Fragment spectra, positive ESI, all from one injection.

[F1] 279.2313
strong (>30%): 79.0545 [C6H7+] 81.0701 [C6H9+] 83.0857 [C6H11+] 93.0700 [C7H9+] 95.0856 [C7H11+] 107.0856 [C8H11+] 109.1013 [C8H13+] 121.1013 [C9H13+] 135.1170 [C10H15+] 149.1327 [C11H17+] 233.2266 [C17H29+ (CH2O2 lost)] 279.2318 [C18H31O2+ (precursor)]
medium (5-30%): 91.0543 [C7H7+] 97.1013 [C7H13+] 123.1169 [C9H15+] 167.1432 [C11H19O+] 243.2109 [C18H27+ (2 H2O lost)] 261.2213 [C18H29O+ (H2O lost)]
Assignment: The ion is C18H31O2+. Class: Fatty Acyls. tR 784 s.

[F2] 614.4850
strong (>30%): 71.0859 [C5H11+] 89.0598 [C4H9O2+] 133.0860 [C6H13O3+] 614.4866 [C31H68NO10+ (precursor)]
medium (5-30%): 79.0545 [C6H7+] 81.0701 [C6H9+] 85.1013 [C6H13+] 93.0700 [C7H9+] 95.0856 [C7H11+] 105.0699 [C8H9+] 107.0856 [C8H11+] 109.1013 [C8H13+] 119.0855 [C9H11+] 121.1012 [C9H13+] 133.1008 [C10H13+] 135.1168 [C10H15+] 177.1123 [C8H17O4+] 597.4574 [C31H65O10+ (NH3 lost)]
Assignment: Likely formula C31H64O10 ([M+NH4]+, ion C31H68NO10+). tR 788 s.
Structure candidates for C31H64O10 [M+NH4]+, most likely first: CCCCCCCCCCCCCOCCOCCOCCOCCOCCOCCOCCOCCOCCO 44%; CC(C)CCCCCCCCCCOCCOCCOCCOCCOCCOCCOCCOCCOCCO 8%; not listed 48%

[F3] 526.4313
strong (>30%): 71.0859 [C5H11+] 85.1014 [C6H13+] 89.0599 133.0861
medium (5-30%): 177.1125 327.2017 [C14H31O8+] 509.4054 [C27H57O8+ (NH3 lost)]
weak (<5%): 87.0442 [C4H7O2+] 99.1169 [C7H15+] 111.1168 [C8H15+] 113.1325 [C8H17+] 117.0909 221.1391 239.1490 271.2634 283.1754 315.2902 447.3468
Assignment: Likely formula C27H56O8 ([M+NH4]+, ion C27H60NO8+). Class: Organooxygen compounds. tR 795 s.
Structure candidates for C27H56O8 [M+NH4]+, most likely first: CCCCCCCCCCCCCOCCOCCOCCOCCOCCOCCOCCO 19%; CCCCCCCCCCCC(C)OCCOCCOCCOCCOCCOCCOCCO (in silico) 10%; not listed 71%

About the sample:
Sample origin: Solanum lycopersicum
Mass spectrometer: Q Exactive
Preparation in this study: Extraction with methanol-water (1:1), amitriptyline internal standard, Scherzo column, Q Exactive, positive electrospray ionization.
Sample metadata: material: Locular Tissue; extract: methanol-water (1:1); method: Scherzo column, positive ESI, Q Exactive
Project: Tomato Endophyte Positive Mode
